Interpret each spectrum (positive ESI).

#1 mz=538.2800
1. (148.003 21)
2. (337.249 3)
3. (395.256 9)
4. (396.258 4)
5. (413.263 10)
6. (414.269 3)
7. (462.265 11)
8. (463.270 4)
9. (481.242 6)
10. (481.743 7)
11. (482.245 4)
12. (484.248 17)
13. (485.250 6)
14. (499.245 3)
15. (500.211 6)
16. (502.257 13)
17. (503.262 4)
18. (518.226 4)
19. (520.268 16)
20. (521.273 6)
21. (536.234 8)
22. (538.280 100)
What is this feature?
Formula C26H45NO7S, ion [M+Na]+. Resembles Taurocholic acid (CC(CCC(=O)NCCS(=O)(=O)O)C1CCC2C3C(O)CC4CC(O)CCC4(C)C3CC(O)C12C) but not peak for peak; possibly an isomer. The spectrum does not separate it from (((3a,7a,14a)-3,7,14-trihydroxy-24-oxocholan-24-yl)amino)ethanesulfonic acid (CC(CCC(=O)NCCS(=O)(=O)O)C1CCC2(O)C3C(O)CC4CC(O)CCC4(C)C3CCC12C). Retention 5.9 min.
Assigned peaks: 538.280: C26H45NNaO7S+ precursor; 520.268: C26H43NNaO6S+ (loss of H2O); 462.265: C26H40NO4S+ (loss of H5NaO3)

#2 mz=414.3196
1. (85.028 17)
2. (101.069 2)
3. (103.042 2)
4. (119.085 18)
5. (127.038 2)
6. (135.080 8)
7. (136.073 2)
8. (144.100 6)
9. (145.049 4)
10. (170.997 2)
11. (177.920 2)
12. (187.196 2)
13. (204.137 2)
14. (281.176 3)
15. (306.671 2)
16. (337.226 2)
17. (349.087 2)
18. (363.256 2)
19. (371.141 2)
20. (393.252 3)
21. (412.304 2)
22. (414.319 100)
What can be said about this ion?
CAR 16:1;O, C23H43NO5, [M+H]+; acylcarnitine by its class-specific fragments. Retention 7.5 min.
Assigned peaks: 414.319: C23H44NO5+ precursor; 204.137: C13H18NO+; 145.049: C6H9O4+; 144.100: C7H14NO2+; 135.080: C9H11O+; 127.038: C6H7O3+; 119.085: C9H11+; 103.042: C7H5N+•; 85.028: C4H5O2+

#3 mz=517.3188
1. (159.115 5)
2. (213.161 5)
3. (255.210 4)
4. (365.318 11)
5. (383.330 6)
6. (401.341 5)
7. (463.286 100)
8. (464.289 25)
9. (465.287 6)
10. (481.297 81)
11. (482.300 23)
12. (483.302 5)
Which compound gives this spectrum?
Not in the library, but it fragments like 5beta-Cholestane-3alpha,7alpha,12alpha,26-tetrol (CC(CO)CCCC(C)C1CCC2C3C(O)CC4CC(O)CCC4(C)C3CC(O)C12C) offset by +79.9568 = +O3S. So [M+H]+ of C27H48O7S. The link is tentative. Retention 7.3 min.
Assigned peaks: 481.297: C27H45O5S+ (loss of 2 H2O); 463.286: C27H43O4S+ (loss of 3 H2O); 401.341: C24H49O2S+ (loss of C3O5); 383.330: C24H47OS+ (loss of C3H2O6); 213.161: C16H21+; 159.115: C12H15+

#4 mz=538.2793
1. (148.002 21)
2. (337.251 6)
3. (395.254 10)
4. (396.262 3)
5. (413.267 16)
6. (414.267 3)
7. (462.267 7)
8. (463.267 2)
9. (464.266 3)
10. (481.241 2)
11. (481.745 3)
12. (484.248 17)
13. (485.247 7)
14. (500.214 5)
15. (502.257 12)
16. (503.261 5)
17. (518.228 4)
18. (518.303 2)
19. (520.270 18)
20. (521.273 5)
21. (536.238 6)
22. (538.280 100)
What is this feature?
Taurocholic acid, CC(CCC(=O)NCCS(=O)(=O)O)C1CCC2C3C(O)CC4CC(O)CCC4(C)C3CC(O)C12C or a close isomer (C26H45NO7S, [M+Na]+). Likely class: Steroids and steroid derivatives. Retention 5.9 min.
Assigned peaks: 538.280: C26H45NNaO7S+ precursor; 485.247: C23H42NaO7S+ (loss of C3H3N); 481.241: C23H40NNaO6S+•; 464.266: C22H42NO7S+ (loss of C4H3Na)
Structure candidates for C26H45NO7S [M+Na]+, most likely first: Taurocholic acid, CC(CCC(=O)NCCS(=O)(=O)O)C1CCC2C3C(O)CC4CC(O)CCC4(C)C3CC(O)C12C (0.26); CC(CCC(=O)NCCS(=O)(=O)O)C1CCC2C3(O)CCC4CC(O)CCC4(C)C3CC(O)C12C (0.09); CC(CCC(=O)NCCS(=O)(=O)O)C1CCC2C3C(O)CC4CC(O)CCC4(C)C3(O)CCC12C (0.05); CC(CCC(=O)NCCS(=O)(=O)O)C1C(O)CC2C3C(O)CC4CC(O)CCC4(C)C3CCC21C (0.05); something else (0.55)

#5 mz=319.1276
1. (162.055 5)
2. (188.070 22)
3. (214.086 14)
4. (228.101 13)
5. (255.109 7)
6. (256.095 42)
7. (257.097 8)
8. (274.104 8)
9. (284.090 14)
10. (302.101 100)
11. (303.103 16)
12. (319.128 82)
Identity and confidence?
The ion is C16H19N2O5+. Retention 5.1 min.
Assigned peaks: 319.128: C16H19N2O5+ precursor; 302.101: C16H16NO5+ (loss of NH3); 284.090: C16H14NO4+ (loss of H2O + NH3); 274.104: C15H16NO4+ (loss of CH3NO); 256.095: C15H14NO3+ (loss of CH5NO2); 255.109: C15H15N2O2+ (loss of CH2O2 + H2O); 228.101: C14H14NO2+ (loss of C2H5NO3); 214.086: C13H12NO2+ (loss of C3H7NO3); 188.070: C11H10NO2+ (loss of C5H9NO3)

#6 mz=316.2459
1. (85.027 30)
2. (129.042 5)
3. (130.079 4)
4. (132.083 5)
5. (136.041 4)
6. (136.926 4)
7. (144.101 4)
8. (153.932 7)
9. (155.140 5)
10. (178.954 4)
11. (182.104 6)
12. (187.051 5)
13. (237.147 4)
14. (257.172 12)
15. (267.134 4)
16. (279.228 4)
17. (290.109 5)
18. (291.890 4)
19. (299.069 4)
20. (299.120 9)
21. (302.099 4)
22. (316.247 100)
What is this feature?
Fragments are those of a acylcarnitine. Mass fits CAR 10:0, C17H33NO4, as [M+H]+. Retention 6.4 min.
Assigned peaks: 316.247: C17H34NO4+ precursor; 257.172: C14H25O4+ (loss of C3H9N); 144.101: C7H14NO2+ (loss of C10H20O2); 85.027: C4H5O2+

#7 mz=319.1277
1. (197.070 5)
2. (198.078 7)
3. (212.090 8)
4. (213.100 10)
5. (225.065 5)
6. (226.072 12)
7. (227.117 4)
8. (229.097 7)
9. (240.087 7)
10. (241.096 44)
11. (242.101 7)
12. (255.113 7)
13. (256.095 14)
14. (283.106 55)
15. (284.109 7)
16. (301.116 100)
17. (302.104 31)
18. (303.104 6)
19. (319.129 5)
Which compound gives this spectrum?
Ion C16H19N2O5+, likely [M+H]+ of C16H18N2O5; structure open. Retention 4.5 min.
Assigned peaks: 319.129: C16H19N2O5+ precursor; 301.116: C16H17N2O4+ (loss of H2O); 283.106: C16H15N2O3+ (loss of 2 H2O); 256.095: C15H14NO3+ (loss of CH5NO2); 241.096: C14H13N2O2+ (loss of C2H6O3); 227.117: C14H15N2O+ (loss of C2H4O4); 226.072: C13H10N2O2+•; 225.065: C13H9N2O2+ (loss of C3H10O3); 213.100: C13H13N2O+ (loss of C3H6O4); 212.090: C10H14NO4+ (loss of C6H5NO); 197.070: C12H9N2O+ (loss of C4H10O4)

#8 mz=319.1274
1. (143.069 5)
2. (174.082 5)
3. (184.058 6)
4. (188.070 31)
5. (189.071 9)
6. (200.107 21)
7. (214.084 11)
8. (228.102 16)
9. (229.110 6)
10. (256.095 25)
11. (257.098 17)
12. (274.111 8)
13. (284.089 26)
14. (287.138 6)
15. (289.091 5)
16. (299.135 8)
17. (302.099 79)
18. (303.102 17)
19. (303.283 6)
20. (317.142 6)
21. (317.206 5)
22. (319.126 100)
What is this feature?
The ion is C16H19N2O5+. Retention 5.1 min.
Assigned peaks: 319.126: C16H19N2O5+ precursor; 302.099: C16H16NO5+ (loss of NH3); 284.089: C16H14NO4+ (loss of H2O + NH3); 256.095: C15H14NO3+ (loss of CH5NO2); 214.084: C13H12NO2+ (loss of C3H7NO3); 188.070: C11H10NO2+ (loss of C5H9NO3); 184.058: C8H10NO4+ (loss of C8H9NO); 143.069: C7H11O3+ (loss of C9H8N2O2)

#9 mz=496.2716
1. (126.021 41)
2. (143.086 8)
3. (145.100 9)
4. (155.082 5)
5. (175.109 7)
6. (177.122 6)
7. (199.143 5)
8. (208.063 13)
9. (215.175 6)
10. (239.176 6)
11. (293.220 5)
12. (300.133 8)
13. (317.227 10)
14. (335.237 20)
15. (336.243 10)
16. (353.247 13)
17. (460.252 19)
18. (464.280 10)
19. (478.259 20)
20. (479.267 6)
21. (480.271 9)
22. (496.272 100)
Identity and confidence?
The ion is C26H42NO6S+. Likely class: Steroids and steroid derivatives. Retention 5.6 min.
Assigned peaks: 496.272: C26H42NO6S+ precursor; 479.267: C26H41NO5S+•; 478.259: C26H40NO5S+ (loss of H2O); 335.237: C21H35OS+ (loss of C5H7NO5); 317.227: C21H33S+ (loss of C5H9NO6); 239.176: C18H23+; 208.063: C7H14NO4S+; 145.100: C11H13+; 126.021: C2H8NO3S+

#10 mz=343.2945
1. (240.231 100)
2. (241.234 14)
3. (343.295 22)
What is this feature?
The ion is C19H39N2O3+. Likely class: Carboxylic acids and derivatives. Retention 6.7 min.
Assigned peaks: 343.295: C19H39N2O3+ precursor; 240.231: C15H30NO+ (loss of C4H9NO2)

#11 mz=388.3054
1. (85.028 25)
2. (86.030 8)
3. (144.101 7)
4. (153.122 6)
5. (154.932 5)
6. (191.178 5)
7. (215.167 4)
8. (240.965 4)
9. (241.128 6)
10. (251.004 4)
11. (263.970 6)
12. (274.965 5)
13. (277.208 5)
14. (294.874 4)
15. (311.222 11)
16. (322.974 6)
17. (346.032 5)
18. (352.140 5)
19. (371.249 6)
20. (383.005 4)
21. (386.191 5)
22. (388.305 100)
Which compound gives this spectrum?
[M+H]+ of CAR 14:0;O, C21H41NO5 (rule-based lipid annotation). The places of the oxygens and of any double bond are not determined. Retention 7.2 min.
Assigned peaks: 388.305: C21H42NO5+ precursor; 191.178: C14H23+ (loss of C7H19NO5); 144.101: C7H14NO2+; 85.028: C4H5O2+

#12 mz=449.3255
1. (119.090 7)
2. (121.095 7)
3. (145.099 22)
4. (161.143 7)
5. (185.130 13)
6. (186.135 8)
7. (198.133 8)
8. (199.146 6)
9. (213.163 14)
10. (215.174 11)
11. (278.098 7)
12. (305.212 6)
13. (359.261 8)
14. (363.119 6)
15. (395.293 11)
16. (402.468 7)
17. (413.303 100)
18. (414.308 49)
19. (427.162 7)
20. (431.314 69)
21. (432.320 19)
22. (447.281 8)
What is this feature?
The ion is C27H45O5+. Retention 6.9 min.
Assigned peaks: 431.314: C27H43O4+ (loss of H2O); 413.303: C27H41O3+ (loss of 2 H2O); 395.293: C27H39O2+ (loss of 3 H2O); 213.163: C16H21+; 199.146: C15H19+; 185.130: C14H17+; 145.099: C11H13+

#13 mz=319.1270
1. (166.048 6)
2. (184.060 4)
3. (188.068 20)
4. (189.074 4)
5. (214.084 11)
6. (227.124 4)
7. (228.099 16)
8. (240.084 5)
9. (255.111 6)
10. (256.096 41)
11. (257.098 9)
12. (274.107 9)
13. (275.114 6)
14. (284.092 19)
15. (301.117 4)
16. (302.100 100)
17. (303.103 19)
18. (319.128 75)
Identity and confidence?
The ion is C16H19N2O5+. Retention 5.0 min.
Assigned peaks: 319.128: C16H19N2O5+ precursor; 302.100: C16H16NO5+ (loss of NH3); 301.117: C16H17N2O4+ (loss of H2O); 274.107: C15H16NO4+ (loss of CH3NO); 256.096: C15H14NO3+ (loss of CH5NO2); 255.111: C15H15N2O2+ (loss of CH2O2 + H2O); 240.084: C11H14NO5+ (loss of C5H5N); 228.099: C14H14NO2+ (loss of C2H5NO3); 214.084: C13H12NO2+ (loss of C3H7NO3); 188.068: C11H10NO2+ (loss of C5H9NO3); 184.060: C8H10NO4+ (loss of C8H9NO); 166.048: C8H8NO3+ (loss of C8H11NO2)

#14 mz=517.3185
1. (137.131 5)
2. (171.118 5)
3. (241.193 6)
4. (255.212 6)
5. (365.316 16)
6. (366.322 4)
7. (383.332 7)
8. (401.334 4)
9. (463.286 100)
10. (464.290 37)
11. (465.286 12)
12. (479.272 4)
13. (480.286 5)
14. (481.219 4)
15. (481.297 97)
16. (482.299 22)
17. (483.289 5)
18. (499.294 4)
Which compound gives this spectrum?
Level 3: related to the [M+H]+ ion of 5beta-Cholestane-3alpha,7alpha,12alpha,26-tetrol, CC(CO)CCCC(C)C1CCC2C3C(O)CC4CC(O)CCC4(C)C3CC(O)C12C, with +O3S (+79.9568 Da). Ion C27H49O7S+, neutral C27H48O7S. The formula is firmer than the structure. Retention 7.3 min.
Assigned peaks: 481.297: C27H45O5S+ (loss of 2 H2O); 465.286: C23H45O7S+ (loss of C4H4); 463.286: C27H43O4S+ (loss of 3 H2O); 383.332: C24H47OS+ (loss of C3H2O6); 255.212: C16H31S+; 241.193: C18H25+; 171.118: C10H19S+

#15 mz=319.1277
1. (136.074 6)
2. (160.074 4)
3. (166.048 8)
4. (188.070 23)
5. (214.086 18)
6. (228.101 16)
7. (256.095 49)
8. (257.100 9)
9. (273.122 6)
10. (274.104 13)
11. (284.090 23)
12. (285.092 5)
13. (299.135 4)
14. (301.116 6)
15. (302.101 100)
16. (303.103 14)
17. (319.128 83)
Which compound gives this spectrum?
The ion is C16H19N2O5+. Retention 4.9 min.
Assigned peaks: 319.128: C16H19N2O5+ precursor; 302.101: C16H16NO5+ (loss of NH3); 301.116: C16H17N2O4+ (loss of H2O); 284.090: C16H14NO4+ (loss of H2O + NH3); 274.104: C15H16NO4+ (loss of CH3NO); 273.122: C15H17N2O3+ (loss of CH2O2); 256.095: C15H14NO3+ (loss of CH5NO2); 228.101: C14H14NO2+ (loss of C2H5NO3); 214.086: C13H12NO2+ (loss of C3H7NO3); 188.070: C11H10NO2+ (loss of C5H9NO3); 166.048: C8H8NO3+ (loss of C8H11NO2); 160.074: C10H10NO+ (loss of C6H9NO4); 136.074: C8H10NO+ (loss of C8H9NO4)

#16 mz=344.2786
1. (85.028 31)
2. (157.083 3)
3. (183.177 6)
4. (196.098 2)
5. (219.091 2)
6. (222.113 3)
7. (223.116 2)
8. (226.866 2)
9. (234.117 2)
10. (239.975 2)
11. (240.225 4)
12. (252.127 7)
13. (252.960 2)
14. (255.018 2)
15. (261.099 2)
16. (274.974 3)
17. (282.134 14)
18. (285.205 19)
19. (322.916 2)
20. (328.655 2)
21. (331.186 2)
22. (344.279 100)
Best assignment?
The ion is C19H38NO4+. Likely class: Fatty Acyls. Retention 7.2 min.
Assigned peaks: 344.279: C19H38NO4+ precursor; 285.205: C16H29O4+ (loss of C3H9N); 85.028: C4H5O2+

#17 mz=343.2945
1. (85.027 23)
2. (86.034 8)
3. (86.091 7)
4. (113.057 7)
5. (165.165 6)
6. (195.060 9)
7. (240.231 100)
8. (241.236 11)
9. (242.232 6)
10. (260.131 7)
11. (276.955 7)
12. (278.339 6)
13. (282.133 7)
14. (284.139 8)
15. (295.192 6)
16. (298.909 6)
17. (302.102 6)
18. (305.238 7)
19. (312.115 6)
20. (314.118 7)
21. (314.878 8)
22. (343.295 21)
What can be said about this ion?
The ion is C19H39N2O3+. Likely class: Carboxylic acids and derivatives. Retention 6.8 min.
Assigned peaks: 343.295: C19H39N2O3+ precursor; 240.231: C15H30NO+ (loss of C4H9NO2); 85.027: C4H5O2+

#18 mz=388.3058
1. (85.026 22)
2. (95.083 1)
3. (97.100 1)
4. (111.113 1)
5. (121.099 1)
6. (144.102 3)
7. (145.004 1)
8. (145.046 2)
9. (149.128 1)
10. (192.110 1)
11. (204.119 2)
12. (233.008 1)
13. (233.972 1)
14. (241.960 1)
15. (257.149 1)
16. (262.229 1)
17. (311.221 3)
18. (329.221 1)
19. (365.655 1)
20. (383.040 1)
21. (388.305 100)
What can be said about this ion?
[M+H]+ of CAR 14:0;O, C21H41NO5 (rule-based lipid annotation). Retention 7.1 min.
Assigned peaks: 388.305: C21H42NO5+ precursor; 311.221: C18H31O4+ (loss of C3H11NO); 121.099: C9H13+; 97.100: C7H13+

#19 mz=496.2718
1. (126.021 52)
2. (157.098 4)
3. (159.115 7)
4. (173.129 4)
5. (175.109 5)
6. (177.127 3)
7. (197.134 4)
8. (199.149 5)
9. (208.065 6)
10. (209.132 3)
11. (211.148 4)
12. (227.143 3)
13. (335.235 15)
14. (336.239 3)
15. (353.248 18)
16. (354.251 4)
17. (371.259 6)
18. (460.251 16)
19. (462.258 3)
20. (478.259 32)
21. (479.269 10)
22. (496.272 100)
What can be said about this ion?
Level 3: C26H41NO6S | [M+H]+ | CC(CCC(=O)NCCS(=O)(=O)O)C1CCC2C3C=CC4CC(=O)CCC4(C)C3CC(O)C12C or isomer. Retention 5.6 min.
Assigned peaks: 496.272: C26H42NO6S+ precursor; 479.269: C26H41NO5S+•; 478.259: C26H40NO5S+ (loss of H2O); 460.251: C26H38NO4S+ (loss of 2 H2O); 353.248: C21H37O2S+ (loss of C5H5NO4); 227.143: C13H23OS+; 211.148: C13H23S+; 209.132: C13H21S+; 199.149: C12H23S+; 197.134: C12H21S+; 159.115: C12H15+; 126.021: C2H8NO3S+

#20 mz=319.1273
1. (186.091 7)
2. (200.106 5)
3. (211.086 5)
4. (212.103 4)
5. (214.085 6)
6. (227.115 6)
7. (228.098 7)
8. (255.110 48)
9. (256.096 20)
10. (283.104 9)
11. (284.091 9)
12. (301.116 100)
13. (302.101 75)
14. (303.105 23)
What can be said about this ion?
The ion is C16H19N2O5+. Retention 4.7 min.
Assigned peaks: 302.101: C16H16NO5+ (loss of NH3); 301.116: C16H17N2O4+ (loss of H2O); 284.091: C16H14NO4+ (loss of H2O + NH3); 283.104: C16H15N2O3+ (loss of 2 H2O); 256.096: C15H14NO3+ (loss of CH5NO2); 255.110: C15H15N2O2+ (loss of CH2O2 + H2O); 227.115: C14H15N2O+ (loss of C2H4O4); 214.085: C13H12NO2+ (loss of C3H7NO3); 211.086: C13H11N2O+ (loss of C3H8O4); 200.106: C13H14NO+ (loss of C3H5NO4)
Structure candidates for C16H18N2O5 [M+H]+, most likely first: C=CC1=C(C)C(=O)NC1(O)C=C1NC(=O)C(CCC(=O)O)=C1C (0.18); C=CC1=C(C)C(O)(C=C2NC(=O)C(CCC(=O)O)=C2C)NC1=O (0.07); C=CC1=C(C)C(=O)NC1=CC1(O)NC(=O)C(CCC(=O)O)=C1C (0.06); C=CC1=C(C)C(=CC2(O)NC(=O)C(CCC(=O)O)=C2C)NC1=O (0.04); something else (0.65)

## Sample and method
Sample origin: Mus musculus
Instrument: Bruker impact HD (Q-TOF)
Preparation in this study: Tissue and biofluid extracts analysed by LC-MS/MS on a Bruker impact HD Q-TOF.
This injection: time: embryonic day 17.5
Project: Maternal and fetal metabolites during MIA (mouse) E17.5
